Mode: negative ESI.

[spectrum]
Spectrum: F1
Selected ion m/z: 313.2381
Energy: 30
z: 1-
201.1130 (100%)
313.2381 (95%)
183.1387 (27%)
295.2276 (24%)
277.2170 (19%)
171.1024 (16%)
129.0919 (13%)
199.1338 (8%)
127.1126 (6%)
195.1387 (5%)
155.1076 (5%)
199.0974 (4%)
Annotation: The ion is C18H33O4-. Possibly formed in the source. (p = 1.00). It comes off at 1.6 min.
Fragment ions: 127.1126 C8H15O- | 129.0919 C7H13O2- | 155.1076 C9H15O2- | 171.1024 C9H15O3- | 183.1387 C11H19O2- | 195.1387 C12H19O2- | 199.0974 C10H15O4- | 199.1338 C11H19O3- | 201.1130 C10H17O4- | 277.2170 C18H29O2- (loss of 2 H2O) | 295.2276 C18H31O3- (loss of H2O) | 313.2381 C18H33O4- (precursor)

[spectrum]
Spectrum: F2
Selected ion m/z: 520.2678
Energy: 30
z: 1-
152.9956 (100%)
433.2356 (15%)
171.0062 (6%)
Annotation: The ion is C24H43NO9P-. Class: Glycerophospholipids. (p = 1.00). It comes off at 1.6 min.
Fragment ions: 152.9956 C3H6O5P- | 171.0062 C3H8O6P- | 433.2356 C21H38O7P- (loss of C3H5NO2)

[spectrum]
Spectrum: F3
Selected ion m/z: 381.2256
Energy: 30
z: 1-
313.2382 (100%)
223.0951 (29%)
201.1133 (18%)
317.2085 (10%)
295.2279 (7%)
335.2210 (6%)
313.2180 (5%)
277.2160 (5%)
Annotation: The ion is C19H34NaO6-. Class: Fatty Acyls. This ion alone may not settle the call. (p = 0.98). It comes off at 1.6 min.
Fragment ions: 201.1133 C10H17O4- | 223.0951 C10H16NaO4- | 295.2279 C18H31O3- (loss of CH3NaO3) | 313.2382 C18H33O4- (loss of CHNaO2) | 317.2085 C18H30NaO3- (loss of CH2O2 + H2O) | 335.2210 C18H32NaO4- (loss of CH2O2)

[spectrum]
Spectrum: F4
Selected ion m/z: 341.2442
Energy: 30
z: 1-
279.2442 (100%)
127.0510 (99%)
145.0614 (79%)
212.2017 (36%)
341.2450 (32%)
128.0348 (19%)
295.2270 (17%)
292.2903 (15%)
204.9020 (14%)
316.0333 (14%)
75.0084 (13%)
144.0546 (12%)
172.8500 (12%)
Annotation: Ion C18H33N2O4-, likely [M-H]- of C18H34N2O4; structure open. Class: Carboxylic acids and derivatives. (p = 0.98). It comes off at 1.6 min.
Candidates for C18H34N2O4 [M-H]-, with the chance of each: 5-amino-5-oxo-2-(tridecanoylamino)pentanoic acid, CCCCCCCCCCCCC(=O)NC(CCC(N)=O)C(=O)O (in silico) 15% | none of these 85%
Fragment ions: 75.0084 C2H3O3- | 127.0510 C5H7N2O2- | 128.0348 C5H6NO3- | 145.0614 C5H9N2O3- | 212.2017 C13H26NO- | 279.2442 C17H31N2O- (loss of CH2O3) | 341.2450 C18H33N2O4- (precursor)

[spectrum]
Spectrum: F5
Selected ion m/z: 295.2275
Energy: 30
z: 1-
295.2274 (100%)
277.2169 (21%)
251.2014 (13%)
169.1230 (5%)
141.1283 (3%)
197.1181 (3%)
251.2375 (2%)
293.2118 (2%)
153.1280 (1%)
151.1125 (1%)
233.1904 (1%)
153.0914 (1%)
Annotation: The ion is C18H31O3-. Possibly formed in the source. (p = 1.00). It comes off at 1.7 min.
Fragment ions: 141.1283 C9H17O- | 151.1125 C10H15O- | 153.0914 C9H13O2- | 153.1280 C10H17O- | 169.1230 C10H17O2- | 197.1181 C11H17O3- (loss of C7H14) | 233.1904 C16H25O- (loss of C2H6O2) | 251.2014 C16H27O2- (loss of C2H4O) | 251.2375 C17H31O- (loss of CO2) | 277.2169 C18H29O2- (loss of H2O) | 295.2274 C18H31O3- (precursor)

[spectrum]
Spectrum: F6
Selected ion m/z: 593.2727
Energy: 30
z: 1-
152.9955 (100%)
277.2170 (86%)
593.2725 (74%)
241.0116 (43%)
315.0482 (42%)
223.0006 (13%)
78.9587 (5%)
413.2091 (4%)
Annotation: lysophosphatidylinositol; LPI 18:3; C27H47O12P; [M-H]-. The chain is known only by its carbons and double bonds. It comes off at 1.7 min.
Fragment ions: 78.9587 O3P- | 152.9955 C3H6O5P- | 223.0006 C6H8O7P- | 241.0116 C6H10O8P- | 277.2170 C18H29O2- | 315.0482 C9H16O10P- | 413.2091 C21H34O6P- | 593.2725 C27H46O12P- (precursor)

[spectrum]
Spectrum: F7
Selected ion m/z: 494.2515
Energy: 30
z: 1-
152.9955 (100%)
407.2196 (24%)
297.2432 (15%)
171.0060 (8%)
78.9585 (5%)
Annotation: The ion is C22H41NO9P-. (p = 1.00). It comes off at 1.7 min.
Fragment ions: 78.9585 O3P- | 152.9955 C3H6O5P- | 171.0060 C3H8O6P- | 297.2432 C18H33O3- | 407.2196 C19H36O7P- (loss of C3H5NO2)

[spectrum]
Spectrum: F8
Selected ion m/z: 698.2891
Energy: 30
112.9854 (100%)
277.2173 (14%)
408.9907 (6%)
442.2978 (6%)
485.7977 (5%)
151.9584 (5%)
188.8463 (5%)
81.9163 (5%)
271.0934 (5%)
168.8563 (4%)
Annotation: Unknown. It comes off at 1.7 min.

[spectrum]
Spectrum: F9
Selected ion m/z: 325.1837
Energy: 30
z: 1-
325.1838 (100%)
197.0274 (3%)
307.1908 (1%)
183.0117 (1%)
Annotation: Ion C18H29O3S-, likely [M-H]- of C18H30O3S; structure open. (p = 0.91). It comes off at 1.7 min.
Candidates for C18H30O3S [M-H]-, with the chance of each: 2-dodecylbenzenesulfonic acid, CCCCCCCCCCCCc1ccccc1S(=O)(=O)O 30% | Dodecylbenzenesulfonic acid, CCCCCCCCCCCCc1ccc(S(=O)(=O)O)cc1 6% | 4-dodecan-3-ylbenzenesulfonic acid, CCCCCCCCCC(CC)c1ccc(S(=O)(=O)O)cc1 4% | none of these 60%
Fragment ions: 183.0117 C8H7O3S- | 197.0274 C9H9O3S- | 325.1838 C18H29O3S- (precursor)

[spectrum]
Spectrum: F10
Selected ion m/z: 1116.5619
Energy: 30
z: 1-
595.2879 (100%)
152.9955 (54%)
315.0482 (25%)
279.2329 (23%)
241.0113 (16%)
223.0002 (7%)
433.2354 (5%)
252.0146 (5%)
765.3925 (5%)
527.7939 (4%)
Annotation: No annotation. It comes off at 1.7 min.

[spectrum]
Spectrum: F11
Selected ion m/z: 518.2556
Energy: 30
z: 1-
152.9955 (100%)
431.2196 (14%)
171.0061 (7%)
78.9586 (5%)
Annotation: Lipid LPS 18:3 (C24H42NO9P, [M-H]-); chains and positions are not fixed. (p = 0.96). It comes off at 1.7 min.
Fragment ions: 78.9586 O3P- | 152.9955 C3H6O5P- | 171.0061 C3H8O6P- | 431.2196 C21H36O7P- (loss of C3H5NO2)

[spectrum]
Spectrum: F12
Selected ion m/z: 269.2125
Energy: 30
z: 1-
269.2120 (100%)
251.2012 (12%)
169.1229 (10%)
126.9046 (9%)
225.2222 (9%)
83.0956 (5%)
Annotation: The ion is C16H29O3-. Class: Fatty Acyls. (p = 1.00). It comes off at 1.7 min.
Fragment ions: 169.1229 C10H17O2- | 225.2222 C15H29O- (loss of CO2) | 251.2012 C16H27O2- (loss of H2O) | 269.2120 C16H29O3- (precursor)

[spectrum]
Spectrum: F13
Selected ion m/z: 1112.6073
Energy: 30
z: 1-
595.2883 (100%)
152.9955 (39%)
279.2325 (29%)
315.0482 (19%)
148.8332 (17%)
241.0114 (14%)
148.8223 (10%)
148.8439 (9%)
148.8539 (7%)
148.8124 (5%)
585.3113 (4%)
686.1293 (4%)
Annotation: No confident match or formula. It comes off at 1.7 min.

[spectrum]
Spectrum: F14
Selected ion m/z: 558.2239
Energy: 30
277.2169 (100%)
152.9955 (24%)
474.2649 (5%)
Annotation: Unknown. It comes off at 1.7 min.

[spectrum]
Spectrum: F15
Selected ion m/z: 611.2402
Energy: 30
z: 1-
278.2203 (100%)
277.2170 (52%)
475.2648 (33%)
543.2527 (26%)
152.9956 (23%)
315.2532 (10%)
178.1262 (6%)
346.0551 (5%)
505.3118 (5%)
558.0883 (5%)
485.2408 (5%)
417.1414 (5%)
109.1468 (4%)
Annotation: No annotation. It comes off at 1.7 min.

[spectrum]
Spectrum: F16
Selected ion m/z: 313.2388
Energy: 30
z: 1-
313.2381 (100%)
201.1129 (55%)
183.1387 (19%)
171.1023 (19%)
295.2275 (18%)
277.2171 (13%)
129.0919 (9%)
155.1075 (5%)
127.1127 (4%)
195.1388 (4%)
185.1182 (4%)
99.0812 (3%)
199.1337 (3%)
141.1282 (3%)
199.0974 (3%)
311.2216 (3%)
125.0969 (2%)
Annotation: Ion C18H33O4-, likely [M-H]- of C18H34O4; structure open. (p = 1.00). It comes off at 1.8 min.
Fragment ions: 99.0812 C6H11O- | 125.0969 C8H13O- | 127.1127 C8H15O- | 129.0919 C7H13O2- | 141.1282 C9H17O- | 155.1075 C9H15O2- | 171.1023 C9H15O3- | 183.1387 C11H19O2- | 185.1182 C10H17O3- | 195.1388 C12H19O2- | 199.0974 C10H15O4- | 199.1337 C11H19O3- | 201.1129 C10H17O4- | 277.2171 C18H29O2- (loss of 2 H2O) | 295.2275 C18H31O3- (loss of H2O) | 313.2381 C18H33O4- (precursor)

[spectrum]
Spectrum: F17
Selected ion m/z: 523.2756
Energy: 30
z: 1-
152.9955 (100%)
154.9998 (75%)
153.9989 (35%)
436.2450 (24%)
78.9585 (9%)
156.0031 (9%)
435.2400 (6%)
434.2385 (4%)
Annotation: No confident match or formula. It comes off at 1.8 min.

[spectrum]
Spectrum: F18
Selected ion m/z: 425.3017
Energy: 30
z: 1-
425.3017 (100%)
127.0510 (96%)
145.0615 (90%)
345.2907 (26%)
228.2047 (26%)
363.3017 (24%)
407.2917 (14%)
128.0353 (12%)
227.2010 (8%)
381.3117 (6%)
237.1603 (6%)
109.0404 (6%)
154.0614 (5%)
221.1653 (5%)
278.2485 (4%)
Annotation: Ion C23H41N2O5-, likely [M-H]- of C23H42N2O5; structure open. Class: Carboxylic acids and derivatives. (p = 0.99). It comes off at 1.8 min.
Candidates for C23H42N2O5 [M-H]-, with the chance of each: CCCCCCCCC1OC1CCCCCCCC(=O)NC(CCC(N)=O)C(=O)O (in silico) 6% | none of these 94%
Fragment ions: 109.0404 C5H5N2O- | 127.0510 C5H7N2O2- | 128.0353 C5H6NO3- | 145.0615 C5H9N2O3- | 221.1653 C13H21N2O- | 227.2010 C14H27O2- | 237.1603 C13H21N2O2- | 278.2485 C18H32NO- | 345.2907 C22H37N2O- (loss of CH4O4) | 363.3017 C22H39N2O2- (loss of CH2O3) | 381.3117 C22H41N2O3- (loss of CO2) | 407.2917 C23H39N2O4- (loss of H2O) | 425.3017 C23H41N2O5- (precursor)

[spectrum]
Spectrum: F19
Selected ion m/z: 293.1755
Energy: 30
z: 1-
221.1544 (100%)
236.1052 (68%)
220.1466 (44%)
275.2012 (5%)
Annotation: Level 4: C17H25O4-. It comes off at 1.8 min.
Fragment ions: 220.1466 C14H20O2-• | 221.1544 C14H21O2- (loss of C3H4O2) | 236.1052 C13H16O4-•

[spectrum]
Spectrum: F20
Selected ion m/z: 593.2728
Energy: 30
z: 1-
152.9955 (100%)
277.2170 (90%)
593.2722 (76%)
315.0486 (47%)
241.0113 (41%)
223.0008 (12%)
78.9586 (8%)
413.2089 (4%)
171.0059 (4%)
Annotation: Level 3: LPI 18:3 | C27H47O12P | [M-H]-. It comes off at 1.8 min.
Fragment ions: 78.9586 O3P- | 152.9955 C3H6O5P- | 171.0059 C3H8O6P- | 223.0008 C6H8O7P- | 241.0113 C6H10O8P- | 277.2170 C18H29O2- | 315.0486 C9H16O10P- | 413.2089 C21H34O6P- | 593.2722 C27H46O12P- (precursor)

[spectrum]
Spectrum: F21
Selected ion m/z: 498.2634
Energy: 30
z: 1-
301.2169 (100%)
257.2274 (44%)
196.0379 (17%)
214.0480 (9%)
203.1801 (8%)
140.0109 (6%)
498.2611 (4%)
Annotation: Level 3: LPE 20:5 | C25H42NO7P | [M-H]-. It comes off at 1.8 min.
Fragment ions: 140.0109 C2H7NO4P- | 196.0379 C5H11NO5P- | 203.1801 C15H23- | 214.0480 C5H13NO6P- | 257.2274 C19H29- | 301.2169 C20H29O2- | 498.2611 C25H41NO7P- (precursor)

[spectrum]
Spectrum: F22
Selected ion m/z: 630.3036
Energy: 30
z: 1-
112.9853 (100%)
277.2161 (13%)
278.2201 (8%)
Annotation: The ion is C28H50NNaO11P-. This ion alone may not settle the call. (p = 0.98). It comes off at 1.8 min.
Fragment ions: 112.9853 C2H2NaO4-

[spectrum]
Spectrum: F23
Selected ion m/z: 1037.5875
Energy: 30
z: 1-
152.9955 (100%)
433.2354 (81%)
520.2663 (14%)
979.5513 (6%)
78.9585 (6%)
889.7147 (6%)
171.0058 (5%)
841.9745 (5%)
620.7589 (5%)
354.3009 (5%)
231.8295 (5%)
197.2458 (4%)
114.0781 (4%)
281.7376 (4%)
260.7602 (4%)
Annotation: The ion is C50H91N2O16P2-. This ion alone may not settle the call. (p = 0.93). It comes off at 1.8 min.
Fragment ions: 78.9585 O3P- | 152.9955 C3H6O5P- | 171.0058 C3H8O6P- | 354.3009 C21H40NO3-

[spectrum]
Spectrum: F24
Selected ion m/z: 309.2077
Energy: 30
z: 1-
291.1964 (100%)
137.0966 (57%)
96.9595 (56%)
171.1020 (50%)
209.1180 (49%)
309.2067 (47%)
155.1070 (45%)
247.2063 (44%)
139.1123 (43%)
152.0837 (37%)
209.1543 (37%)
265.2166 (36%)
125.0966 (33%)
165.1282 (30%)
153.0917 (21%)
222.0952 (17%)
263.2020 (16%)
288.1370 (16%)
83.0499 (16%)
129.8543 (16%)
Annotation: The ion is C18H29O4-. (p = 1.00). It comes off at 1.8 min.
Fragment ions: 83.0499 C5H7O- | 125.0966 C8H13O- | 137.0966 C9H13O- | 139.1123 C9H15O- | 152.0837 C9H12O2-• | 153.0917 C9H13O2- | 155.1070 C9H15O2- | 165.1282 C11H17O- | 171.1020 C9H15O3- | 209.1180 C12H17O3- | 209.1543 C13H21O2- | 247.2063 C17H27O- (loss of CH2O3) | 263.2020 C17H27O2- (loss of CH2O2) | 265.2166 C17H29O2- (loss of CO2) | 291.1964 C18H27O3- (loss of H2O) | 309.2067 C18H29O4- (precursor)

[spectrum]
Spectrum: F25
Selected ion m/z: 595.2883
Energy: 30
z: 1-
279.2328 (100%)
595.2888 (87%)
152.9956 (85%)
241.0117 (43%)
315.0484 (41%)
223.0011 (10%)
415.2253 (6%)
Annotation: lysophosphatidylinositol; LPI 18:2; C27H49O12P; [M-H]-. It comes off at 1.8 min.
Fragment ions: 152.9956 C3H6O5P- | 223.0011 C6H8O7P- | 241.0117 C6H10O8P- | 279.2328 C18H31O2- | 315.0484 C9H16O10P- | 415.2253 C21H36O6P- | 595.2888 C27H48O12P- (precursor)

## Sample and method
Organism or sample type: Helicoverpa armigera
MS platform: Thermo Fusion Tribrid Orbitrap
Material: whole larvae
Medium: artificial diet
Time: early response (0.5-6 h)
Method: negative mode
Treatment: artificial diet (control)
This injection: sample source: Early
Study: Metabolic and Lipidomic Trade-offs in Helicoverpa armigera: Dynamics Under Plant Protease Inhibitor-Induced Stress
